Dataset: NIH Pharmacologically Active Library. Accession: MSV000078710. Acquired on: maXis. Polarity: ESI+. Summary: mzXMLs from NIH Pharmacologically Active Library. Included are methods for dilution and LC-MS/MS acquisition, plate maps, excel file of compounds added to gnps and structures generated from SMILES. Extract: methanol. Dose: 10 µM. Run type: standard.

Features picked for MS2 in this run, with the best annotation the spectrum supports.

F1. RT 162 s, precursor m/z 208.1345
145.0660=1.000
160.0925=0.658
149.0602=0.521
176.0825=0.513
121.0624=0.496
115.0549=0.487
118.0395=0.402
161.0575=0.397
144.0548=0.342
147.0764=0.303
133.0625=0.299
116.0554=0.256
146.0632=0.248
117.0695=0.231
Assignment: The ion is C12H18NO2+. (p = 0.94).
Annotated peaks: 115.0549 C9H7+ (loss of C3H11NO2); 117.0695 C9H9+ (loss of C3H9NO2); 133.0625 C9H9O+ (loss of C3H9NO); 145.0660 C10H9O+ (loss of C2H9NO); 149.0602 C9H9O2+ (loss of C3H9N)

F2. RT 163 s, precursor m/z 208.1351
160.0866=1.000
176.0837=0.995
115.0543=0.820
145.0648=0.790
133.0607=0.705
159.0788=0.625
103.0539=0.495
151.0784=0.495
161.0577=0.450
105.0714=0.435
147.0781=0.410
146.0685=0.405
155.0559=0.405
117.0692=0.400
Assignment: The ion is C12H18NO2+. (p = 0.96).
Annotated peaks: 103.0539 C8H7+ (loss of C4H11NO2); 105.0714 C8H9+ (loss of C4H9NO2); 115.0543 C9H7+ (loss of C3H11NO2); 117.0692 C9H9+ (loss of C3H9NO2); 145.0648 C10H9O+ (loss of C2H9NO); 159.0788 C11H11O+ (loss of CH7NO)

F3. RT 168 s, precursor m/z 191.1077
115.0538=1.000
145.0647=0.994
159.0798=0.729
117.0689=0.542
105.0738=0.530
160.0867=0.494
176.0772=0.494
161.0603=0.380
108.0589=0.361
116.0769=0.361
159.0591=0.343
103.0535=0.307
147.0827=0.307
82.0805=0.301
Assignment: The ion is C12H15O2+. (p = 0.96).
Annotated peaks: 103.0535 C8H7+ (loss of C4H8O2); 115.0538 C9H7+ (loss of C3H8O2); 117.0689 C9H9+ (loss of C3H6O2); 145.0647 C10H9O+ (loss of C2H6O); 159.0798 C11H11O+ (loss of CH4O); 161.0603 C10H9O2+ (loss of C2H6)
Possible structures for C12H14O2 [M+H]+ (probability): 0.25 Precocene I, COc1ccc2c(c1)OC(C)(C)C=C2; 0.04 4-methyl-2-[(E)-2-phenylethenyl]-1,3-dioxolane, CC1COC(C=Cc2ccccc2)O1; 0.03 6-methoxy-4-methyl-1,2,3,4-tetrahydronaphthalen-1-one, COc1ccc2c(c1)C(C)CCC2=O; 0.68 other

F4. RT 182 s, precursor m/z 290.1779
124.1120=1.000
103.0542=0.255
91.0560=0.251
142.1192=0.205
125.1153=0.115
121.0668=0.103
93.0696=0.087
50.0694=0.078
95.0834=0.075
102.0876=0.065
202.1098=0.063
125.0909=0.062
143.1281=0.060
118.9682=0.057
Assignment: The ion is C17H24NO3+. Likely class: Tropane alkaloids. (p = 0.97).
Annotated peaks: 93.0696 C7H9+ (loss of C10H15NO3); 95.0834 C7H11+ (loss of C10H13NO3); 103.0542 C8H7+ (loss of C9H17NO3); 124.1120 C8H14N+ (loss of C9H10O3)

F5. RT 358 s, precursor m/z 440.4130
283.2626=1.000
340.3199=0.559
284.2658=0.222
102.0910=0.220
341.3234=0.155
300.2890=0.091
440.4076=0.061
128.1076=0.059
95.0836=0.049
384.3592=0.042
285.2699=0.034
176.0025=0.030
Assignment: Likely formula C27H53NO3 ([M+H]+, ion C27H54NO3+). Likely class: Fatty Acyls. (p = 0.93).
Annotated peaks: 95.0836 C7H11+; 102.0910 C5H12NO+; 128.1076 C7H14NO+; 283.2626 C18H35O2+ (loss of C9H19NO); 300.2890 C18H38NO2+ (loss of C9H16O); 340.3199 C21H42NO2+ (loss of C6H12O); 440.4076 precursor
Possible structures for C27H53NO3 [M+H]+ (probability): 0.21 CCCCCCCCCCCCCCCC(=O)OCCN1C(C)(C)CC(O)CC1(C)C (in silico); 0.79 other

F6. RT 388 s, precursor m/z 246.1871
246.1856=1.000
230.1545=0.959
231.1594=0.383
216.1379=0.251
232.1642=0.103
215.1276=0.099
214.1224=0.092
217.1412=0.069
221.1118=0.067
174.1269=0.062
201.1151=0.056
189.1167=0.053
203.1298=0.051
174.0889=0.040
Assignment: Likely formula C16H23NO ([M+H]+, ion C16H24NO+). (p = 0.91).
Annotated peaks: 174.0889 C11H12NO+ (loss of C5H12); 174.1269 C12H16N+ (loss of C4H8O); 216.1379 C14H18NO+ (loss of C2H6); 230.1545 C15H20NO+ (loss of CH4); 246.1856 precursor
Possible structures for C16H23NO [M+H]+ (probability): 0.33 5,7-ditert-butyl-2-methyl-1,3-benzoxazole, Cc1nc2cc(C(C)(C)C)cc(C(C)(C)C)c2o1; 0.04 6,8-ditert-butyl-2H-pyrano[2,3-c]pyridine, CC(C)(C)c1cc2c(c(C(C)(C)C)n1)OCC=C2; 0.63 other

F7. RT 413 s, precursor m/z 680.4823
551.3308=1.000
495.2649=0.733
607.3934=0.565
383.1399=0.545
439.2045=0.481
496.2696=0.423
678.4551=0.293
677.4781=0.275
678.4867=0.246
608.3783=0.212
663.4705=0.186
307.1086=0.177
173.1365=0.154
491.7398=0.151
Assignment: The ion is C42H67NO4P+. Another ion of the same compound would help confirm this. (p = 0.95).
Annotated peaks: 383.1399 C22H24O4P+; 439.2045 C26H32O4P+; 495.2649 C30H40O4P+ (loss of C12H27N); 551.3308 C34H48O4P+ (loss of C8H19N); 607.3934 C38H56O4P+ (loss of C4H11N); 608.3783 C37H55NO4P+ (loss of C5H12)

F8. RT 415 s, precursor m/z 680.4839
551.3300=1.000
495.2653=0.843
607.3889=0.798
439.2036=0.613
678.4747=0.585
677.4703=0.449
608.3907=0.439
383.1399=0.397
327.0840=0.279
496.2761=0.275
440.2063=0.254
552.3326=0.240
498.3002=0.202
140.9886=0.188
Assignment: The ion is C42H67NO4P+. Another ion of the same compound would help confirm this. (p = 0.94).
Annotated peaks: 383.1399 C22H24O4P+; 439.2036 C26H32O4P+; 495.2653 C30H40O4P+ (loss of C12H27N); 551.3300 C34H48O4P+ (loss of C8H19N); 607.3889 C38H56O4P+ (loss of C4H11N); 608.3907 C37H55NO4P+ (loss of C5H12)

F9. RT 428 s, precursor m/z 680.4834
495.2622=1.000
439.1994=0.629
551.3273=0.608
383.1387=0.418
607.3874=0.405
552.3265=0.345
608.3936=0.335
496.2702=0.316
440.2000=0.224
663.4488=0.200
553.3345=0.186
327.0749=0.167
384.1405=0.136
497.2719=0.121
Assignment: The ion is C42H67NO4P+. Likely class: Organic phosphoric acids and derivatives. (p = 0.94).
Annotated peaks: 327.0749 C18H16O4P+; 383.1387 C22H24O4P+; 439.1994 C26H32O4P+; 495.2622 C30H40O4P+ (loss of C12H27N); 551.3273 C34H48O4P+ (loss of C8H19N); 552.3265 C33H47NO4P+ (loss of C9H20); 607.3874 C38H56O4P+ (loss of C4H11N); 663.4488 C42H64O4P+ (loss of NH3)

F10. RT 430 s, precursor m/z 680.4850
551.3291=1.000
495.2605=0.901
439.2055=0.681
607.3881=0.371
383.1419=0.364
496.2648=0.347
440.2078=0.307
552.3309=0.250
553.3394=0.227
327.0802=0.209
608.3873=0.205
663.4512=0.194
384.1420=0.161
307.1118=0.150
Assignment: The ion is C42H67NO4P+. Likely class: Organic phosphoric acids and derivatives. (p = 0.94).
Annotated peaks: 383.1419 C22H24O4P+; 439.2055 C26H32O4P+; 495.2605 C30H40O4P+ (loss of C12H27N); 551.3291 C34H48O4P+ (loss of C8H19N); 553.3394 C34H50O4P+ (loss of C8H17N); 607.3881 C38H56O4P+ (loss of C4H11N); 608.3873 C37H55NO4P+ (loss of C5H12); 663.4512 C42H64O4P+ (loss of NH3)

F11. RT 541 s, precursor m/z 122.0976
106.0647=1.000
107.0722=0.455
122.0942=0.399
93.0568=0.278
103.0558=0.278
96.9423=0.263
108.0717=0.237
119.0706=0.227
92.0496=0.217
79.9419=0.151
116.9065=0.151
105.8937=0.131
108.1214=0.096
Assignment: Likely formula C8H11N ([M+H]+, ion C8H12N+). (p = 0.94).
Annotated peaks: 92.0496 C6H6N+ (loss of C2H6); 106.0647 C7H8N+ (loss of CH4); 122.0942 precursor
Possible structures for C8H11N [M+H]+ (probability): 0.29 N,N-Dimethylaniline, CN(C)c1ccccc1; 0.08 5-Ethyl-2-methylpyridine, CCc1ccc(C)nc1; 0.04 2-Ethyl-5-methylpyridine, CCc1ccc(C)cn1; 0.59 other
